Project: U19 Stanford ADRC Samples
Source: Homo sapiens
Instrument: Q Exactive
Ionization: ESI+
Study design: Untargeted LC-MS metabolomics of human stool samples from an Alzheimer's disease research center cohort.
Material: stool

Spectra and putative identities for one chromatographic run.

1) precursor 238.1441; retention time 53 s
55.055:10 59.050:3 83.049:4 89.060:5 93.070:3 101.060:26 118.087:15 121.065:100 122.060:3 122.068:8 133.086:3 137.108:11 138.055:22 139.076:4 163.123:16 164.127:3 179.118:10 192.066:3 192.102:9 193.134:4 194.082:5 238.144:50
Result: Ion formula C13H20NO3+; adduct and structure open. Estimated probability 0.95.
Annotated peaks: m/z 55.055 C4H7+ | m/z 83.049 C5H7O+ | m/z 101.060 C5H9O2+ | m/z 118.087 C5H12NO2+ | m/z 121.065 C8H9O+ | m/z 138.055 C7H8NO2+ | m/z 192.102 C11H14NO2+ | m/z 194.082 C10H12NO3+ | m/z 238.144 C13H20NO3+ (precursor)

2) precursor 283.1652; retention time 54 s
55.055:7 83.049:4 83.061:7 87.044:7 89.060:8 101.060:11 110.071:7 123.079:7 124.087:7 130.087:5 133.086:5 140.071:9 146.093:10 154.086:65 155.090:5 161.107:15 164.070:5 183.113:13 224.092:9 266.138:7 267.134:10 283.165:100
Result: Ion formula probably C14H23N2O4+. Estimated probability 0.66.
Annotated peaks: m/z 55.055 C4H7+ | m/z 83.049 C5H7O+ | m/z 83.061 C4H7N2+ | m/z 87.044 C4H7O2+ | m/z 101.060 C5H9O2+ | m/z 130.087 C6H12NO2+ | m/z 140.071 C7H10NO2+ | m/z 154.086 C8H12NO2+ | m/z 161.107 C10H13N2+ | m/z 164.070 C9H10NO2+ | m/z 183.113 C9H15N2O2+ | m/z 224.092 C11H14NO4+ | m/z 266.138 C14H20NO4+ | m/z 267.134 C13H19N2O4+ | m/z 283.165 C14H23N2O4+ (precursor)

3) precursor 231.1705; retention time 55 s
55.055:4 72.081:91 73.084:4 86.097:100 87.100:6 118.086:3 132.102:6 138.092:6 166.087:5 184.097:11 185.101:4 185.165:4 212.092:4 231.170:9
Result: [M+H]+ of C11H22N2O3. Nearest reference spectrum ValylIsoleucine, CCC(C)C(NC(=O)C(N)C(C)C)C(=O)O; the fit is partial, so an isomer is as likely. Could also be Leucylvaline (CC(C)CC(N)C(=O)NC(C(=O)O)C(C)C).
Annotated peaks: m/z 55.055 C4H7+ | m/z 72.081 C4H10N+ | m/z 86.097 C5H12N+ | m/z 132.102 C6H14NO2+ | m/z 185.165 C10H21N2O+ | m/z 231.170 C11H23N2O3+ (precursor)

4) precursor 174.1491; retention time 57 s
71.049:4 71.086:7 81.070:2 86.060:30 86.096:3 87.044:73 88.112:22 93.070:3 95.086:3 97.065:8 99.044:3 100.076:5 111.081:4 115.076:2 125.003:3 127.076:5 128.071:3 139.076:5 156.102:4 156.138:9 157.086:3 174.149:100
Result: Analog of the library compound (CCCCCCNCCCC(=O)O); mass difference -14.0157, -CH2. Likely C9H19NO2, observed as [M+H]+. The link is tentative.
Annotated peaks: m/z 71.086 C5H11+ | m/z 86.060 C4H8NO+ | m/z 86.096 C5H12N+ | m/z 87.044 C4H7O2+ | m/z 88.112 C5H14N+ | m/z 156.138 C9H18NO+ | m/z 174.149 C9H20NO2+ (precursor)

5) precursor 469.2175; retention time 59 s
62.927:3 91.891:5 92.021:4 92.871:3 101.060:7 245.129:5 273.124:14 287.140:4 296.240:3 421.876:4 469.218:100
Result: No annotation.

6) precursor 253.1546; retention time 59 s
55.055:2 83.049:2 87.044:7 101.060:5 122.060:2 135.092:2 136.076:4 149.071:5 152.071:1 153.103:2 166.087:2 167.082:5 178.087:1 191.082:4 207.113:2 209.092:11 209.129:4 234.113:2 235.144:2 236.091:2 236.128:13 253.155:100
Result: Ion formula C13H21N2O3+; adduct and structure open. Estimated probability 0.90.
Annotated peaks: m/z 55.055 C4H7+ | m/z 83.049 C5H7O+ | m/z 87.044 C4H7O2+ | m/z 101.060 C5H9O2+ | m/z 122.060 C7H8NO+ | m/z 135.092 C8H11N2+ | m/z 136.076 C8H10NO+ | m/z 149.071 C8H9N2O+ | m/z 152.071 C8H10NO2+ | m/z 153.103 C8H13N2O+ | m/z 166.087 C9H12NO2+ | m/z 167.082 C8H11N2O2+ | m/z 178.087 C10H12NO2+ | m/z 191.082 C10H11N2O2+ | m/z 207.113 C11H15N2O2+ | m/z 209.092 C10H13N2O3+ | m/z 209.129 C11H17N2O2+ | m/z 235.144 C13H19N2O2+ | m/z 236.128 C13H18NO3+ | m/z 253.155 C13H21N2O3+ (precursor)

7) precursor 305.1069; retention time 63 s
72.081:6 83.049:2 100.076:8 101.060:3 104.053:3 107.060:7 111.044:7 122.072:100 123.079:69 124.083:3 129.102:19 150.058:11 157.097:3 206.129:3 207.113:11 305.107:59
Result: Ion formula C14H17N4O2S+; adduct and structure open. Class: Diazines. Estimated probability 0.96.
Annotated peaks: m/z 72.081 C4H10N+ | m/z 100.076 C5H10NO+ | m/z 107.060 C6H7N2+ | m/z 111.044 C6H7O2+ | m/z 122.072 C6H8N3+ | m/z 123.079 C6H9N3+• | m/z 129.102 C6H13N2O+ | m/z 150.058 C5H12NO2S+ | m/z 207.113 C11H15N2O2+ | m/z 305.107 C14H17N4O2S+ (precursor)
Ranked candidates for C14H17N4O2S [M]+: Cc1ncc(C[n+]2csc(CCOC=C=O)c2C)c(N)n1 (in silico), p=9% | CC(=O)Nc1nc(C)ncc1C[n+]1csc(CC=O)c1C (in silico), p=9% | other, p=82%

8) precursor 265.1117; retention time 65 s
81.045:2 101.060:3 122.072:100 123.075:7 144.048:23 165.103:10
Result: Ion formula C12H17N4OS+; adduct and structure open. Class: Diazines. Estimated probability 1.00.
Annotated peaks: m/z 122.072 C6H8N3+ | m/z 144.048 C6H10NOS+ | m/z 165.103 C9H13N2O+

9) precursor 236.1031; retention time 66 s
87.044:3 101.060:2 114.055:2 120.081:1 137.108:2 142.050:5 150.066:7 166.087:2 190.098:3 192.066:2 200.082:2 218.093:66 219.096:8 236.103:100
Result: C11H14N3O3+; most likely C11H13N3O3 as [M+H]+. No structure assigned. Class: Carboxylic acids and derivatives. Estimated probability 0.96.
Annotated peaks: m/z 87.044 C4H7O2+ | m/z 142.050 C6H8NO3+ | m/z 150.066 C7H8N3O+ | m/z 190.098 C10H12N3O+ | m/z 218.093 C11H12N3O2+ | m/z 236.103 C11H14N3O3+ (precursor)
Ranked candidates for C11H13N3O3 [M+H]+: 4-[(2-oxo-1,3-dihydrobenzimidazol-5-yl)amino]butanoic acid, O=C(O)CCCNc1ccc2[nH]c(=O)[nH]c2c1, p=49% | other, p=51%

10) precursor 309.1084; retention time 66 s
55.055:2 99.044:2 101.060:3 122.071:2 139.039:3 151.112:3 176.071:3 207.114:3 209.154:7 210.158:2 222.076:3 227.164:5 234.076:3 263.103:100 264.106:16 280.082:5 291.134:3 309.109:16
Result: C14H17N2O6+; most likely C14H16N2O6 as [M+H]+. No structure assigned. Estimated probability 0.82.
Annotated peaks: m/z 263.103 C13H15N2O4+ | m/z 280.082 C13H14NO6+ | m/z 309.109 C14H17N2O6+ (precursor)
Ranked candidates for C14H16N2O6 [M+H]+: Indicaxanthin, O=C([O-])C1=CC(=CC=[N+]2CCCC2C(=O)O)CC(C(=O)O)N1, p=42% | other, p=58%

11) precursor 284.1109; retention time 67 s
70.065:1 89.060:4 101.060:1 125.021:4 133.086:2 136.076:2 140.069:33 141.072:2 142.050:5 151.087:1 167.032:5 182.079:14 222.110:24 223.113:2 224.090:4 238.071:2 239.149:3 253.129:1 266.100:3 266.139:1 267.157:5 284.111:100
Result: C11H19NNaO6+; most likely C11H19NO6 as [M+Na]+. No structure assigned. Estimated probability 0.95.
Annotated peaks: m/z 70.065 C4H8N+ | m/z 89.060 C4H9O2+ | m/z 101.060 C5H9O2+ | m/z 125.021 C4H6NaO3+ | m/z 133.086 C6H13O3+ | m/z 136.076 C8H10NO+ | m/z 140.069 C5H11NNaO2+ | m/z 142.050 C6H8NO3+ | m/z 167.032 C6H8NaO4+ | m/z 182.079 C7H13NNaO3+ | m/z 222.110 C10H17NNaO3+ | m/z 224.090 C9H15NNaO4+ | m/z 266.100 C11H17NNaO5+ | m/z 284.111 C11H19NNaO6+ (precursor)

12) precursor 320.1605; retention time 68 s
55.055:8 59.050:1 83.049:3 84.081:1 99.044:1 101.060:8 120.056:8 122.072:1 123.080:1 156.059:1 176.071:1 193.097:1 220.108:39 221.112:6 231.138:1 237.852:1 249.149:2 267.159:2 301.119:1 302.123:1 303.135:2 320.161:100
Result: Ion formula probably C16H22N3O4+. Estimated probability 0.60.
Annotated peaks: m/z 55.055 C4H7+ | m/z 83.049 C5H7O+ | m/z 101.060 C5H9O2+ | m/z 120.056 C6H6N3+ | m/z 220.108 C11H14N3O2+ | m/z 320.161 C16H22N3O4+ (precursor)

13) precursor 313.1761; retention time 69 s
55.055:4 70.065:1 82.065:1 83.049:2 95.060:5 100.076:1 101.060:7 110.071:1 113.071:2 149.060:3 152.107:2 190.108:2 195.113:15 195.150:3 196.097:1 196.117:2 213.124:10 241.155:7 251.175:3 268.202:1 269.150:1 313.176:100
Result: Ion formula probably C15H25N2O5+. Estimated probability 0.69.
Annotated peaks: m/z 55.055 C4H7+ | m/z 70.065 C4H8N+ | m/z 82.065 C5H8N+ | m/z 83.049 C5H7O+ | m/z 95.060 C5H7N2+ | m/z 100.076 C5H10NO+ | m/z 101.060 C5H9O2+ | m/z 113.071 C5H9N2O+ | m/z 149.060 C9H9O2+ | m/z 152.107 C9H14NO+ | m/z 190.108 C8H16NO4+ | m/z 195.113 C10H15N2O2+ | m/z 195.150 C11H19N2O+ | m/z 196.097 C10H14NO3+ | m/z 213.124 C10H17N2O3+ | m/z 241.155 C12H21N2O3+ | m/z 251.175 C14H23N2O2+ | m/z 269.150 C13H21N2O4+ | m/z 313.176 C15H25N2O5+ (precursor)

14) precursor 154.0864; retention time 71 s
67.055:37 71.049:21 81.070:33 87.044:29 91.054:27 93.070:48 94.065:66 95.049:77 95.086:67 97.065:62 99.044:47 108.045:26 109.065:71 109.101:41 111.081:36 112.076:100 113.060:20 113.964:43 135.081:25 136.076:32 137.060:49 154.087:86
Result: Ion formula C8H12NO2+; adduct and structure open. Estimated probability 0.99.
Annotated peaks: m/z 67.055 C5H7+ | m/z 71.049 C4H7O+ | m/z 81.070 C6H9+ | m/z 87.044 C4H7O2+ | m/z 91.054 C7H7+ | m/z 93.070 C7H9+ | m/z 94.065 C6H8N+ | m/z 95.049 C6H7O+ | m/z 95.086 C7H11+ | m/z 97.065 C6H9O+ | m/z 99.044 C5H7O2+ | m/z 108.045 C6H6NO+ | m/z 109.065 C7H9O+ | m/z 111.081 C7H11O+ | m/z 112.076 C6H10NO+ | m/z 113.060 C6H9O2+ | m/z 136.076 C8H10NO+ | m/z 137.060 C8H9O2+ | m/z 154.087 C8H12NO2+ (precursor)

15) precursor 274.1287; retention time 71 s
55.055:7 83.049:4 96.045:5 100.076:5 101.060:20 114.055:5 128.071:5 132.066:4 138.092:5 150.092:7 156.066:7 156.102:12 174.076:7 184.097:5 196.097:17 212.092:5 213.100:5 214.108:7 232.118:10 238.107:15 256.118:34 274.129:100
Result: Ion formula C12H20NO6+; adduct and structure open. Estimated probability 0.99.
Annotated peaks: m/z 55.055 C4H7+ | m/z 83.049 C5H7O+ | m/z 96.045 C5H6NO+ | m/z 100.076 C5H10NO+ | m/z 101.060 C5H9O2+ | m/z 114.055 C5H8NO2+ | m/z 128.071 C6H10NO2+ | m/z 132.066 C5H10NO3+ | m/z 138.092 C8H12NO+ | m/z 150.092 C9H12NO+ | m/z 156.066 C7H10NO3+ | m/z 156.102 C8H14NO2+ | m/z 174.076 C7H12NO4+ | m/z 184.097 C9H14NO3+ | m/z 196.097 C10H14NO3+ | m/z 212.092 C10H14NO4+ | m/z 213.100 C10H15NO4+• | m/z 214.108 C10H16NO4+ | m/z 232.118 C10H18NO5+ | m/z 238.107 C12H16NO4+ | m/z 256.118 C12H18NO5+ | m/z 274.129 C12H20NO6+ (precursor)

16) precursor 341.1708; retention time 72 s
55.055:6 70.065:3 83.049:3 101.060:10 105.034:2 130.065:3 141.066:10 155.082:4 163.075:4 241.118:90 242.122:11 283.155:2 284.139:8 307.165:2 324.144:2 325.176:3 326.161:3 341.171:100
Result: Ion formula probably C16H25N2O6+. Another ion of the same compound would help confirm this. Estimated probability 0.58.
Annotated peaks: m/z 55.055 C4H7+ | m/z 101.060 C5H9O2+ | m/z 141.066 C6H9N2O2+ | m/z 155.082 C7H11N2O2+ | m/z 163.075 C10H11O2+ | m/z 241.118 C11H17N2O4+ | m/z 341.171 C16H25N2O6+ (precursor)

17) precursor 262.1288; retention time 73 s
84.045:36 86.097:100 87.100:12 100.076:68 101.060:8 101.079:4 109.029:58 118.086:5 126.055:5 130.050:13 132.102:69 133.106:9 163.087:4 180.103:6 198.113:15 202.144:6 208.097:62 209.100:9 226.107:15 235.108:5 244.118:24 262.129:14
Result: C11H20NO6+; most likely C11H19NO6 as [M+H]+. No structure assigned. Estimated probability 0.93.
Annotated peaks: m/z 84.045 C4H6NO+ | m/z 86.097 C5H12N+ | m/z 100.076 C5H10NO+ | m/z 101.060 C5H9O2+ | m/z 109.029 C6H5O2+ | m/z 118.086 C5H12NO2+ | m/z 126.055 C6H8NO2+ | m/z 130.050 C5H8NO3+ | m/z 132.102 C6H14NO2+ | m/z 180.103 C10H14NO2+ | m/z 198.113 C10H16NO3+ | m/z 208.097 C11H14NO3+ | m/z 226.107 C11H16NO4+ | m/z 244.118 C11H18NO5+ | m/z 262.129 C11H20NO6+ (precursor)
Ranked candidates for C11H19NO6 [M+H]+: CC(O)(CC(=O)O)CC(=O)NCCCCC(=O)O (in silico), p=14% | other, p=86%

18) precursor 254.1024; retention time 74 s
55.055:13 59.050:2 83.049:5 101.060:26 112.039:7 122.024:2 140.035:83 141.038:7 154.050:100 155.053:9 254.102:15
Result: Ion formula C12H16NO5+; adduct and structure open. Class: Pyridines and derivatives. Estimated probability 0.99.
Annotated peaks: m/z 55.055 C4H7+ | m/z 83.049 C5H7O+ | m/z 101.060 C5H9O2+ | m/z 112.039 C5H6NO2+ | m/z 140.035 C6H6NO3+ | m/z 154.050 C7H8NO3+ | m/z 254.102 C12H16NO5+ (precursor)

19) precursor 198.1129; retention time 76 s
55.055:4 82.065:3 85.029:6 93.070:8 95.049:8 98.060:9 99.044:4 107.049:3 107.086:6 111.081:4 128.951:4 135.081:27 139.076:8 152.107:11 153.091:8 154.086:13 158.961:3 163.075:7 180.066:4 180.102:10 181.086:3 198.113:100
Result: Ion formula C10H16NO3+; adduct and structure open. Estimated probability 0.98. May be an in-source fragment of 17.
Annotated peaks: m/z 55.055 C4H7+ | m/z 82.065 C5H8N+ | m/z 85.029 C4H5O2+ | m/z 93.070 C7H9+ | m/z 95.049 C6H7O+ | m/z 98.060 C5H8NO+ | m/z 99.044 C5H7O2+ | m/z 107.049 C7H7O+ | m/z 107.086 C8H11+ | m/z 111.081 C7H11O+ | m/z 135.081 C9H11O+ | m/z 139.076 C8H11O2+ | m/z 152.107 C9H14NO+ | m/z 153.091 C9H13O2+ | m/z 154.086 C8H12NO2+ | m/z 163.075 C10H11O2+ | m/z 180.102 C10H14NO2+ | m/z 181.086 C10H13O3+ | m/z 198.113 C10H16NO3+ (precursor)

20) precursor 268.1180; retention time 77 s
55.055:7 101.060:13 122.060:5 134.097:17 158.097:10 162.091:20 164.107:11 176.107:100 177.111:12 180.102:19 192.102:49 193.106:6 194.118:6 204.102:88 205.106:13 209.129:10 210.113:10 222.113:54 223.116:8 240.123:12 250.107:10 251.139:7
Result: Ion formula C13H18NO5+; adduct and structure open. Estimated probability 0.99.
Annotated peaks: m/z 55.055 C4H7+ | m/z 101.060 C5H9O2+ | m/z 122.060 C7H8NO+ | m/z 134.097 C9H12N+ | m/z 158.097 C11H12N+ | m/z 162.091 C10H12NO+ | m/z 164.107 C10H14NO+ | m/z 176.107 C11H14NO+ | m/z 180.102 C10H14NO2+ | m/z 192.102 C11H14NO2+ | m/z 194.118 C11H16NO2+ | m/z 204.102 C12H14NO2+ | m/z 210.113 C11H16NO3+ | m/z 222.113 C12H16NO3+ | m/z 240.123 C12H18NO4+ | m/z 250.107 C13H16NO4+

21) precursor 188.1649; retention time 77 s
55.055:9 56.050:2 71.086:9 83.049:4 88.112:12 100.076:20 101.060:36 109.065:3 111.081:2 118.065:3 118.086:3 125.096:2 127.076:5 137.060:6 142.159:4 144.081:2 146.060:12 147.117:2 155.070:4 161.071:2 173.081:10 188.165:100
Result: C10H22NO2+; most likely C10H21NO2 as [M+H]+. No structure assigned. Estimated probability 0.93.
Annotated peaks: m/z 55.055 C4H7+ | m/z 56.050 C3H6N+ | m/z 71.086 C5H11+ | m/z 83.049 C5H7O+ | m/z 88.112 C5H14N+ | m/z 100.076 C5H10NO+ | m/z 101.060 C5H9O2+ | m/z 111.081 C7H11O+ | m/z 118.086 C5H12NO2+ | m/z 125.096 C8H13O+ | m/z 142.159 C9H20N+ | m/z 188.165 C10H22NO2+ (precursor)

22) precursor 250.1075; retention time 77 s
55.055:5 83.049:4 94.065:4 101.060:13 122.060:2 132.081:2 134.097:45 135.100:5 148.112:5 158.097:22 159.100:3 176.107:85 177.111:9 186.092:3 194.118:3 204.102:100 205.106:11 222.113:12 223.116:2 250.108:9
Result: Ion formula C13H16NO4+; adduct and structure open. Estimated probability 1.00.
Annotated peaks: m/z 55.055 C4H7+ | m/z 101.060 C5H9O2+ | m/z 134.097 C9H12N+ | m/z 148.112 C10H14N+ | m/z 158.097 C11H12N+ | m/z 176.107 C11H14NO+ | m/z 204.102 C12H14NO2+ | m/z 222.113 C12H16NO3+ | m/z 250.108 C13H16NO4+ (precursor)

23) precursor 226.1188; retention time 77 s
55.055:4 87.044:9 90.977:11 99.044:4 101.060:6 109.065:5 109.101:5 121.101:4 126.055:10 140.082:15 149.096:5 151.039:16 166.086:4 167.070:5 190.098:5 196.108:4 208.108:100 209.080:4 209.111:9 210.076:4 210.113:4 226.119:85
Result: C10H16N3O3+; most likely C10H15N3O3 as [M+H]+. No structure assigned. Estimated probability 0.92.
Annotated peaks: m/z 55.055 C4H7+ | m/z 87.044 C4H7O2+ | m/z 101.060 C5H9O2+ | m/z 109.065 C7H9O+ | m/z 109.101 C8H13+ | m/z 121.101 C9H13+ | m/z 126.055 C6H8NO2+ | m/z 140.082 C6H10N3O+ | m/z 151.039 C8H7O3+ | m/z 167.070 C9H11O3+ | m/z 190.098 C10H12N3O+ | m/z 208.108 C10H14N3O2+ | m/z 226.119 C10H16N3O3+ (precursor)

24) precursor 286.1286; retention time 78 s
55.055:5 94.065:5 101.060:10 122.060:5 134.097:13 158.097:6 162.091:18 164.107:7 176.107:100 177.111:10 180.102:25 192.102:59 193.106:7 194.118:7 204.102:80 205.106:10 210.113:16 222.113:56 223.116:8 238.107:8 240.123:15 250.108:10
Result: C13H20NO6+; most likely C13H19NO6 as [M+H]+. No structure assigned. Estimated probability 0.96.
Annotated peaks: m/z 55.055 C4H7+ | m/z 94.065 C6H8N+ | m/z 101.060 C5H9O2+ | m/z 122.060 C7H8NO+ | m/z 134.097 C9H12N+ | m/z 158.097 C11H12N+ | m/z 162.091 C10H12NO+ | m/z 164.107 C10H14NO+ | m/z 176.107 C11H14NO+ | m/z 180.102 C10H14NO2+ | m/z 192.102 C11H14NO2+ | m/z 194.118 C11H16NO2+ | m/z 204.102 C12H14NO2+ | m/z 210.113 C11H16NO3+ | m/z 222.113 C12H16NO3+ | m/z 238.107 C12H16NO4+ | m/z 240.123 C12H18NO4+ | m/z 250.108 C13H16NO4+

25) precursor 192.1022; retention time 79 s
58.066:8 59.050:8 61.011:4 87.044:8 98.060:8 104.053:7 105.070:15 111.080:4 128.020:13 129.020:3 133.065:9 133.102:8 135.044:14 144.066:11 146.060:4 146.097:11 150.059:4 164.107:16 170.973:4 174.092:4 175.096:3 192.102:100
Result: Ion formula C11H14NO2+; adduct and structure open. Estimated probability 0.99.
Annotated peaks: m/z 58.066 C3H8N+ | m/z 59.050 C3H7O+ | m/z 87.044 C4H7O2+ | m/z 98.060 C5H8NO+ | m/z 105.070 C8H9+ | m/z 111.080 C7H11O+ | m/z 133.065 C9H9O+ | m/z 133.102 C10H13+ | m/z 135.044 C8H7O2+ | m/z 146.060 C9H8NO+ | m/z 146.097 C10H12N+ | m/z 164.107 C10H14NO+ | m/z 174.092 C11H12NO+ | m/z 192.102 C11H14NO2+ (precursor)
